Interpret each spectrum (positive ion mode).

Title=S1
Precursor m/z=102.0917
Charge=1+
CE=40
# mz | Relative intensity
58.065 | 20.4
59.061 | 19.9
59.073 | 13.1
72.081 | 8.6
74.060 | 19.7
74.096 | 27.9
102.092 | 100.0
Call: The ion is C5H12NO+. Confidence 1.00. Elutes at 1545 s.
Peak assignments: 102.092 C5H12NO+ (precursor); 74.096 C4H12N+ (CO lost); 74.060 C3H8NO+ (C2H4 lost); 72.081 C4H10N+ (CH2O lost); 58.065 C3H8N+ (C2H4O lost)

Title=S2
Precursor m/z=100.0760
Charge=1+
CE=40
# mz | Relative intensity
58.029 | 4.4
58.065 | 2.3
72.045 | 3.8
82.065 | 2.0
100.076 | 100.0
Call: The ion is C5H10NO+. Confidence 1.00. Elutes at 1546 s.
Peak assignments: 100.076 C5H10NO+ (precursor); 82.065 C5H8N+ (H2O lost); 72.045 C3H6NO+ (C2H4 lost); 58.065 C3H8N+ (C2H2O lost); 58.029 C2H4NO+ (C3H6 lost)

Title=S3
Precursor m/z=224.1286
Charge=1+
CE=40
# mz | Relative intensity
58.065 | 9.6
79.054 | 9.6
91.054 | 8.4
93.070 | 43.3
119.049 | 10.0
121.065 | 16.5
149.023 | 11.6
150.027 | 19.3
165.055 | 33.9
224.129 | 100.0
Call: The ion is C12H18NO3+. Confidence 1.00. Elutes at 1546 s.
Candidates for C12H18NO3 [M]+, with the chance of each: tyrosine betaine, C[N+](C)(C)C(Cc1ccc(O)cc1)C(=O)O 10%; C[N+](C)(C)CC(OC(=O)O)c1ccccc1 (in silico) 5%; none of these 85%
Peak assignments: 224.129 C12H18NO3+ (precursor); 165.055 C9H9O3+ (C3H9N lost); 121.065 C8H9O+ (C4H9NO2 lost); 119.049 C8H7O+ (C4H11NO2 lost); 93.070 C7H9+ (C5H9NO3 lost); 91.054 C7H7+ (C5H11NO3 lost); 79.054 C6H7+ (C6H11NO3 lost); 58.065 C3H8N+ (C9H10O3 lost)

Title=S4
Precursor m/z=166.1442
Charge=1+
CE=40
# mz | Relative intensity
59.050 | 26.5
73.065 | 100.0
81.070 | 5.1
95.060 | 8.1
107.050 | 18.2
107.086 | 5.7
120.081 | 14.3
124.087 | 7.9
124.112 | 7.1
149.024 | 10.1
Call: Ion C7H20NO3+, likely [M+NH4]+ of C7H16O3; structure open. Likely class: Organooxygen compounds. Confidence 0.93. Elutes at 1548 s.
Candidates for C7H16O3 [M+NH4]+, with the chance of each: 1-(1-methoxypropan-2-yloxy)propan-2-ol, COCC(C)OCC(C)O 14%; 1-(2-methoxypropoxy)propan-2-ol, COC(C)COCC(C)O 4%; 2-(1-methoxypropan-2-yloxy)propan-1-ol, COCC(C)OC(C)CO 4%; 1-ethoxy-2-(2-methoxyethoxy)ethane, CCOCCOCCOC 3%; none of these 75%
Peak assignments: 81.070 C6H9+ (CH11NO3 lost); 73.065 C4H9O+ (C3H11NO2 lost); 59.050 C3H7O+ (C4H13NO2 lost)

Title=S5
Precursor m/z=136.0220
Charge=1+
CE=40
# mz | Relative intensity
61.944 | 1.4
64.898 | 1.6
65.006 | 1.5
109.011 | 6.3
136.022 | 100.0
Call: The ion is C7H6NS+. Confidence 0.92. Elutes at 1548 s.
Peak assignments: 136.022 C7H6NS+ (precursor); 109.011 C6H5S+ (HCN lost)

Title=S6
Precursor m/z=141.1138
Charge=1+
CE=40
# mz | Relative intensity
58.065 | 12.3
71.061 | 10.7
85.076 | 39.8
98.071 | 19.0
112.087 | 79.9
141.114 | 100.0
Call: [M+H]+ of Methenamine (C6H12N4); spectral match. C1N2CN3CN1CN(C2)C3. Class: Organoheterocyclic compounds > Triazinanes. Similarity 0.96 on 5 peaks. Elutes at 1549 s.
Peak assignments: 141.114 C6H13N4+ (precursor); 112.087 C5H10N3+ (CH3N lost); 98.071 C4H8N3+ (C2H5N lost); 85.076 C4H9N2+ (C2H4N2 lost); 71.061 C3H7N2+ (C3H6N2 lost); 58.065 C3H8N+ (C3H5N3 lost)

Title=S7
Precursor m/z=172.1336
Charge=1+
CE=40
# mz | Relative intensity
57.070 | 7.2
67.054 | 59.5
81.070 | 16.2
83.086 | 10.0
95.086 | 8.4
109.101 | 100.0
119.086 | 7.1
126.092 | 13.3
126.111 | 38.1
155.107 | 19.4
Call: The ion is C9H18NO2+. Confidence 1.00. Elutes at 1549 s.
Peak assignments: 155.107 C9H15O2+ (NH3 lost); 119.086 C9H11+ (2 H2O + NH3 lost); 109.101 C8H13+ (CH5NO2 lost); 95.086 C7H11+ (C2H7NO2 lost); 83.086 C6H11+ (C3H7NO2 lost); 81.070 C6H9+ (C3H9NO2 lost); 67.054 C5H7+ (C4H11NO2 lost); 57.070 C4H9+ (C5H9NO2 lost)

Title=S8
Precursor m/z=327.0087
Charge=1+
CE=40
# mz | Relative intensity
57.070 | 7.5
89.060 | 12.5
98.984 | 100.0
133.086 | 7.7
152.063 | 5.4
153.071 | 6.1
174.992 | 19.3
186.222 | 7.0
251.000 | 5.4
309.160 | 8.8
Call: The ion is C9H19Cl3O4P+. Likely class: Organic phosphoric acids and derivatives. Confidence 0.98. Elutes at 1550 s.
Candidates for C9H18Cl3O4P [M+H]+, with the chance of each: Tris(1-chloro-2-propyl)phosphate, CC(CCl)OP(=O)(OC(C)CCl)OC(C)CCl 28%; bis(1-chloropropan-2-yl) 2-chloropropyl phosphate, CC(Cl)COP(=O)(OC(C)CCl)OC(C)CCl 5%; Tris(2-chloropropyl) phosphate, CC(Cl)COP(=O)(OCC(C)Cl)OCC(C)Cl 4%; none of these 63%
Peak assignments: 57.070 C4H9+

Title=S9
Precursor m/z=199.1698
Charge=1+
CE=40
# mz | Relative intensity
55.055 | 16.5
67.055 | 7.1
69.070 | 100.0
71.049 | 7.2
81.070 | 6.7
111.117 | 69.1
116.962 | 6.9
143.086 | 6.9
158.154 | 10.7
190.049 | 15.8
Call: The ion is C12H23O2+. Confidence 1.00. Elutes at 1550 s.
Peak assignments: 111.117 C8H15+ (C4H8O2 lost); 81.070 C6H9+ (C6H14O2 lost); 71.049 C4H7O+ (C8H16O lost); 69.070 C5H9+ (C7H14O2 lost); 67.055 C5H7+ (C7H16O2 lost); 55.055 C4H7+ (C8H16O2 lost)

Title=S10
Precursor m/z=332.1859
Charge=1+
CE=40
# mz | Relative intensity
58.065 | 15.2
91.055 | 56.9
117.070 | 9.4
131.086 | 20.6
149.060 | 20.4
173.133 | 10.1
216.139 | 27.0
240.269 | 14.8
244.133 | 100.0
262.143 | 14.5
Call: The ion is C19H26NO4+. Confidence 0.95. Elutes at 1551 s.
Peak assignments: 244.133 C15H18NO2+ (C4H8O2 lost); 216.139 C14H18NO+ (C5H8O3 lost); 173.133 C13H17+ (C6H9NO4 lost); 149.060 C9H9O2+ (C10H17NO2 lost); 131.086 C10H11+; 117.070 C9H9+; 91.055 C7H7+; 58.065 C3H8N+

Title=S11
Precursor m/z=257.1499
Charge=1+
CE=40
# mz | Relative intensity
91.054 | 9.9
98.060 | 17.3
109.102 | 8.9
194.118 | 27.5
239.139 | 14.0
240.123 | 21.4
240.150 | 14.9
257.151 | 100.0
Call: Ion formula probably C12H21N2O4+. Confidence 0.86. Elutes at 1551 s.
Candidates for C12H20N2O4 [M+H]+, with the chance of each: CC1CCC(NC(CO)CCC(N)=O)C(=O)C1=O 14%; none of these 86%
Peak assignments: 257.151 C12H21N2O4+ (precursor); 240.123 C12H18NO4+ (NH3 lost); 194.118 C11H16NO2+ (CH5NO2 lost); 109.102 C8H13+ (C4H8N2O4 lost); 98.060 C5H8NO+ (C7H13NO3 lost); 91.054 C7H7+ (C5H14N2O4 lost)

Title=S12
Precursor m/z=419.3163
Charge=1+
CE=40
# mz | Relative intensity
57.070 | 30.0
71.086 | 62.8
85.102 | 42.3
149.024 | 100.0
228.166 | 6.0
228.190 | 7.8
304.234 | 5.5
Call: The ion is C26H43O4+. Confidence 1.00. Elutes at 1551 s.
Peak assignments: 149.024 C8H5O3+; 85.102 C6H13+; 71.086 C5H11+; 57.070 C4H9+

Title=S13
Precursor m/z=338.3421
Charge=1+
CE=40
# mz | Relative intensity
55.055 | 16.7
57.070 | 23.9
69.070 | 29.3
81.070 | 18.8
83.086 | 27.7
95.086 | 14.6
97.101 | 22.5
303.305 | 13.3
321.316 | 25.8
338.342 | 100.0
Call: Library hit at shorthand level: FA 22:1 amide | C22H43NO | [M+H]+. Elutes at 1551 s.
Peak assignments: 338.342 C22H44NO+ (precursor); 321.316 C22H41O+ (NH3 lost); 303.305 C22H39+ (H2O + NH3 lost); 97.101 C7H13+; 95.086 C7H11+; 83.086 C6H11+; 81.070 C6H9+; 69.070 C5H9+; 57.070 C4H9+; 55.055 C4H7+

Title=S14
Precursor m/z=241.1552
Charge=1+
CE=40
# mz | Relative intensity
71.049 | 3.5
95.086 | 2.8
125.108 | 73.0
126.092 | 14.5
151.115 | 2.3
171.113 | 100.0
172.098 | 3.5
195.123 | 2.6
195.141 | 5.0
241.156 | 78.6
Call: The ion is C12H21N2O3+. Likely class: Carboxylic acids and derivatives. Confidence 0.91. Elutes at 1551 s.
Peak assignments: 241.156 C12H21N2O3+ (precursor); 171.113 C8H15N2O2+ (C4H6O lost); 126.092 C7H12NO+ (C5H9NO2 lost); 125.108 C7H13N2+ (C5H8O3 lost)

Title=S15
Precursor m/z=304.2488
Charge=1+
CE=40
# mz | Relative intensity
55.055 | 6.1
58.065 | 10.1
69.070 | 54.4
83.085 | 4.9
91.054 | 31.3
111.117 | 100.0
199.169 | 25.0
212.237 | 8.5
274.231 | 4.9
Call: The ion is C16H34NO4+. Likely class: Carboxylic acids and derivatives. Confidence 0.99. Elutes at 1552 s.
Peak assignments: 212.237 C14H30N+ (C2H4O4 lost); 199.169 C12H23O2+ (C4H11NO2 lost); 111.117 C8H15+ (C8H19NO4 lost); 91.054 C7H7+; 83.085 C6H11+; 69.070 C5H9+; 55.055 C4H7+

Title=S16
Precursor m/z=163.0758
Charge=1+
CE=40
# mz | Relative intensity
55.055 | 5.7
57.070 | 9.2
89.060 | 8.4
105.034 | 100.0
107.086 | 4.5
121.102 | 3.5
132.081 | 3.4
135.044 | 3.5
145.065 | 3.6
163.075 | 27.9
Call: The ion is C10H11O2+. Confidence 1.00. Elutes at 1552 s.
Candidates for C10H10O2 [M+H]+, with the chance of each: Benzoylacetone, CC(=O)CC(=O)c1ccccc1 48%; Allyl benzoate, C=CCOC(=O)c1ccccc1 10%; none of these 42%
Peak assignments: 163.075 C10H11O2+ (precursor); 107.086 C8H11+ (C2O2 lost); 105.034 C7H5O+ (C3H6O lost); 55.055 C4H7+ (C6H4O2 lost)

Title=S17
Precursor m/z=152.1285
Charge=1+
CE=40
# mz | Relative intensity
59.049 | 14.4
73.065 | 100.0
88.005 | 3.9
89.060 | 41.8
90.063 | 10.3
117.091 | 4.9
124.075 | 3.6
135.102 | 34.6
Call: Ion C6H18NO3+, likely [M+NH4]+ of C6H14O3; structure open. Likely class: Organooxygen compounds. Confidence 0.97. Elutes at 1552 s.
Candidates for C6H14O3 [M+NH4]+, with the chance of each: 2-(2-Ethoxyethoxy)ethanol, CCOCCOCCO 60%; none of these 40%
Peak assignments: 135.102 C6H15O3+ (NH3 lost); 117.091 C6H13O2+ (H2O + NH3 lost); 89.060 C4H9O2+ (C2H9NO lost); 73.065 C4H9O+ (C2H9NO2 lost); 59.049 C3H7O+ (C3H11NO2 lost)

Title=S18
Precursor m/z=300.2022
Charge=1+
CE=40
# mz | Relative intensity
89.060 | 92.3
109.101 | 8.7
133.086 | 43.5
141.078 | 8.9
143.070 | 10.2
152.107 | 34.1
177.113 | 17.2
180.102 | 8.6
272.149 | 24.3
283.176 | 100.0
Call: The ion is C12H30NO7+. Likely class: Organooxygen compounds. Confidence 0.99. Elutes at 1552 s.
Peak assignments: 283.176 C12H27O7+ (NH3 lost); 152.107 C9H14NO+ (C3H16O6 lost); 143.070 C7H11O3+ (C5H19NO4 lost); 133.086 C6H13O3+ (C6H17NO4 lost); 109.101 C8H13+ (C4H17NO7 lost); 89.060 C4H9O2+

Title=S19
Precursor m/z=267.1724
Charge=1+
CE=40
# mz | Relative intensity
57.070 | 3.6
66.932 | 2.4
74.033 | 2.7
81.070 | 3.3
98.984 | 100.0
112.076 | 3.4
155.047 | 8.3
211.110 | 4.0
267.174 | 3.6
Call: Tributyl phosphate, CCCCOP(=O)(OCCCC)OCCCC; C12H27O4P, [M+H]+. No standard was run. Likely class: Organic phosphoric acids and derivatives. Confidence 0.91. Elutes at 1554 s.
Candidates for C12H27O4P [M+H]+, with the chance of each: Tributyl phosphate, CCCCOP(=O)(OCCCC)OCCCC 91%; none of these 9%
Peak assignments: 267.174 C12H28O4P+ (precursor); 155.047 C4H12O4P+ (C8H16 lost); 98.984 H4O4P+ (C12H24 lost)

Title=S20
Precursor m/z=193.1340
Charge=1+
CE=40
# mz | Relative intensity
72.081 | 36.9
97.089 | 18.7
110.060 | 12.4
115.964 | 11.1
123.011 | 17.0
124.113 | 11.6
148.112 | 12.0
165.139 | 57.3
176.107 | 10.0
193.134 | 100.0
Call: The ion is C11H17N2O+. Confidence 0.94. Elutes at 1554 s.
Peak assignments: 193.134 C11H17N2O+ (precursor); 176.107 C11H14NO+ (NH3 lost); 165.139 C10H17N2+ (CO lost); 148.112 C10H14N+ (CH3NO lost); 124.113 C8H14N+ (C3H3NO lost); 110.060 C6H8NO+ (C5H9N lost); 72.081 C4H10N+ (C7H7NO lost)

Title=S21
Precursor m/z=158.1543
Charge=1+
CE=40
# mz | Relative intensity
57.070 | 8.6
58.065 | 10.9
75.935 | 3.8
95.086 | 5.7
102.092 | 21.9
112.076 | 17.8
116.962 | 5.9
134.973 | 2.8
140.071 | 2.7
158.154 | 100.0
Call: The ion is C9H20NO+. Confidence 0.94. Elutes at 1555 s.
Peak assignments: 158.154 C9H20NO+ (precursor); 102.092 C5H12NO+ (C4H8 lost); 95.086 C7H11+ (C2H9NO lost); 58.065 C3H8N+ (C6H12O lost); 57.070 C4H9+ (C5H11NO lost)

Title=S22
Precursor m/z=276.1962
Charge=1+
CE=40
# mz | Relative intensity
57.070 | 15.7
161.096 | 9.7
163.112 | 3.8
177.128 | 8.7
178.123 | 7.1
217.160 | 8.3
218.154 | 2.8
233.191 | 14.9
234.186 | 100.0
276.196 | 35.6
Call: The ion is C17H26NO2+. Confidence 0.93. Elutes at 1555 s.
Peak assignments: 276.196 C17H26NO2+ (precursor); 234.186 C15H24NO+ (C2H2O lost); 233.191 C16H25O+ (HNCO lost); 217.160 C15H21O+ (C2H5NO lost); 178.123 C11H16NO+ (C6H10O lost); 177.128 C12H17O+ (C5H9NO lost); 161.096 C11H13O+ (C6H13NO lost); 57.070 C4H9+

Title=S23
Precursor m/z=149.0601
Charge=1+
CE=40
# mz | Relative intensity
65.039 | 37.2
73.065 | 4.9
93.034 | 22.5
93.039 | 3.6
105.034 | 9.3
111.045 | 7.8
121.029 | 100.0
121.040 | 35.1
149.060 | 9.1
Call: The ion is C9H9O2+. Confidence 1.00. Elutes at 1555 s.
Peak assignments: 149.060 C9H9O2+ (precursor); 121.029 C7H5O2+ (C2H4 lost); 111.045 C6H7O2+ (C3H2 lost); 105.034 C7H5O+ (C2H4O lost); 93.034 C6H5O+ (C3H4O lost); 65.039 C5H5+ (C4H4O2 lost)

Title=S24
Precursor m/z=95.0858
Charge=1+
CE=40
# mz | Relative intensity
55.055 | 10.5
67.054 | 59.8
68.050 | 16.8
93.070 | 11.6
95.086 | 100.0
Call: The ion is C7H11+. Confidence 0.99. Elutes at 1555 s.
Peak assignments: 95.086 C7H11+ (precursor); 67.054 C5H7+ (C2H4 lost); 55.055 C4H7+ (C3H4 lost)

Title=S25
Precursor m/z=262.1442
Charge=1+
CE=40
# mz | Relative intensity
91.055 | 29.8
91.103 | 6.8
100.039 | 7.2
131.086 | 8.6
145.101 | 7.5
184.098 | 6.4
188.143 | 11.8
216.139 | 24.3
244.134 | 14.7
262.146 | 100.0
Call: Ion C15H20NO3+, likely [M+H]+ of C15H19NO3; structure open. Confidence 0.91. Elutes at 1555 s.
Peak assignments: 262.146 C15H20NO3+ (precursor); 244.134 C15H18NO2+ (H2O lost); 216.139 C14H18NO+ (CH2O2 lost); 184.098 C9H14NO3+ (C6H6 lost); 145.101 C11H13+ (C4H7NO3 lost); 131.086 C10H11+ (C5H9NO3 lost); 100.039 C4H6NO2+ (C11H14O lost); 91.055 C7H7+ (C8H13NO3 lost)

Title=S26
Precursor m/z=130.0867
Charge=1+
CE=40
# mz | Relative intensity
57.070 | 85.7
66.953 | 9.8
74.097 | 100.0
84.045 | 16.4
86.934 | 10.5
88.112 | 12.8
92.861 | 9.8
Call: Ion C6H12NO2+, likely [M+H]+ of C6H11NO2; structure open. Confidence 0.94. Elutes at 1556 s.
Candidates for C6H11NO2 [M+H]+, with the chance of each: Pipecolic acid, O=C(O)C1CCCCN1 37%; N-(2-methylpropyl)-2-oxoacetamide, CC(C)CNC(=O)C=O 4%; none of these 59%
Peak assignments: 84.045 C4H6NO+ (C2H6O lost); 74.097 C4H12N+ (C2O2 lost); 57.070 C4H9+ (C2H3NO2 lost)

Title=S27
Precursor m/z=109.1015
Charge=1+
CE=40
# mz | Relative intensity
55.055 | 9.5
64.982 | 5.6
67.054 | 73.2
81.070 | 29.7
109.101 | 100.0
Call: The ion is C8H13+. Confidence 1.00. Elutes at 1556 s.
Peak assignments: 109.101 C8H13+ (precursor); 81.070 C6H9+ (C2H4 lost); 67.054 C5H7+ (C3H6 lost); 55.055 C4H7+ (C4H6 lost)

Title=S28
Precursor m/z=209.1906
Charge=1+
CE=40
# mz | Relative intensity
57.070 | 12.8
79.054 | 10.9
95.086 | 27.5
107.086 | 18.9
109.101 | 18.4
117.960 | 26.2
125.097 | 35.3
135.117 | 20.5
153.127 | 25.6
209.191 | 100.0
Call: The ion is C14H25O+. Confidence 1.00. Elutes at 1556 s.
Peak assignments: 209.191 C14H25O+ (precursor); 153.127 C10H17O+ (C4H8 lost); 135.117 C10H15+ (C4H10O lost); 125.097 C8H13O+ (C6H12 lost); 109.101 C8H13+ (C6H12O lost); 107.086 C8H11+ (C6H14O lost); 95.086 C7H11+ (C7H14O lost); 79.054 C6H7+ (C8H18O lost); 57.070 C4H9+ (C10H16O lost)

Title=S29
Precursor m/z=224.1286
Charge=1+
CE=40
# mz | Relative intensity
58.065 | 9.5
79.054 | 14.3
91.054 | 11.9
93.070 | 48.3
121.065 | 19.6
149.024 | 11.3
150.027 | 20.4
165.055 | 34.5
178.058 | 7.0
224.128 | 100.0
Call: The ion is C12H18NO3+. Confidence 1.00. Elutes at 1557 s.
Candidates for C12H18NO3 [M]+, with the chance of each: tyrosine betaine, C[N+](C)(C)C(Cc1ccc(O)cc1)C(=O)O 10%; C[N+](C)(C)CC(OC(=O)O)c1ccccc1 (in silico) 5%; none of these 85%
Peak assignments: 224.128 C12H18NO3+ (precursor); 165.055 C9H9O3+ (C3H9N lost); 121.065 C8H9O+ (C4H9NO2 lost); 93.070 C7H9+ (C5H9NO3 lost); 91.054 C7H7+ (C5H11NO3 lost); 79.054 C6H7+ (C6H11NO3 lost); 58.065 C3H8N+ (C9H10O3 lost)

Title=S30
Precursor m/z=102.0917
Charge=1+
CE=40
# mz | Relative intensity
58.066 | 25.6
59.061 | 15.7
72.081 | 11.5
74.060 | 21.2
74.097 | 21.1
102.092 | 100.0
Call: The ion is C5H12NO+. Confidence 1.00. Elutes at 1557 s.
Peak assignments: 102.092 C5H12NO+ (precursor); 74.097 C4H12N+ (CO lost); 74.060 C3H8NO+ (C2H4 lost); 72.081 C4H10N+ (CH2O lost); 58.066 C3H8N+ (C2H4O lost)

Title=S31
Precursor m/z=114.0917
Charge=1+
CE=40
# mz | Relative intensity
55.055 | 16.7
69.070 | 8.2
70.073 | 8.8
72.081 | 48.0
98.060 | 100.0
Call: The ion is C6H12NO+. Confidence 0.99. Elutes at 1558 s.
Candidates, with the chance of each: beta-Homovaline, CC(C)C(N)CC(=O)O as [M+H-H2O]+ 30%; N-cyclopropyl-N-methylacetamide, CC(=O)N(C)C1CC1 as [M+H]+ 6%; none of these 64%
Peak assignments: 98.060 C5H8NO+ (CH4 lost); 72.081 C4H10N+ (C2H2O lost); 69.070 C5H9+ (CH3NO lost); 55.055 C4H7+ (C2H5NO lost)

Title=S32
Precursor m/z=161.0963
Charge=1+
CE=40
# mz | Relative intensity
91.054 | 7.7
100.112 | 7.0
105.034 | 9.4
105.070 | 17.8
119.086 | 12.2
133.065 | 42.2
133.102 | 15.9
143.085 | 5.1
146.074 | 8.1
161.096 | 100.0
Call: The ion is C11H13O+. Possibly formed in the source. Confidence 1.00. Elutes at 1558 s.
Peak assignments: 161.096 C11H13O+ (precursor); 146.074 C10H10O+•; 143.085 C11H11+ (H2O lost); 133.102 C10H13+ (CO lost); 133.065 C9H9O+ (C2H4 lost); 119.086 C9H11+ (C2H2O lost); 105.070 C8H9+ (C3H4O lost); 105.034 C7H5O+ (C4H8 lost); 91.054 C7H7+ (C4H6O lost)

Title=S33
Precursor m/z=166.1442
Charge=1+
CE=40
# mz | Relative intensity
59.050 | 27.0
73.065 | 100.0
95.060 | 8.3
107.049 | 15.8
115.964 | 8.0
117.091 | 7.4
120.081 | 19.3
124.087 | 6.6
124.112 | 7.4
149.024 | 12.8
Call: Ion C7H20NO3+, likely [M+NH4]+ of C7H16O3; structure open. Likely class: Organooxygen compounds. Confidence 0.93. Elutes at 1558 s.
Candidates for C7H16O3 [M+NH4]+, with the chance of each: 1-(1-methoxypropan-2-yloxy)propan-2-ol, COCC(C)OCC(C)O 14%; 1-(2-methoxypropoxy)propan-2-ol, COC(C)COCC(C)O 4%; 2-(1-methoxypropan-2-yloxy)propan-1-ol, COCC(C)OC(C)CO 4%; 1-ethoxy-2-(2-methoxyethoxy)ethane, CCOCCOCCOC 3%; none of these 75%
Peak assignments: 117.091 C6H13O2+ (CH7NO lost); 73.065 C4H9O+ (C3H11NO2 lost); 59.050 C3H7O+ (C4H13NO2 lost)

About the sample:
Mass spectrometer: Thermo Q Exactive HF-X Orbitrap
Study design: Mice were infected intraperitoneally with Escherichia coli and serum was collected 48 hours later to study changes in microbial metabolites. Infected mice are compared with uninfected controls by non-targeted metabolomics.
Method: positive ion data-dependent MS/MS
Run type: pooled QC
Sample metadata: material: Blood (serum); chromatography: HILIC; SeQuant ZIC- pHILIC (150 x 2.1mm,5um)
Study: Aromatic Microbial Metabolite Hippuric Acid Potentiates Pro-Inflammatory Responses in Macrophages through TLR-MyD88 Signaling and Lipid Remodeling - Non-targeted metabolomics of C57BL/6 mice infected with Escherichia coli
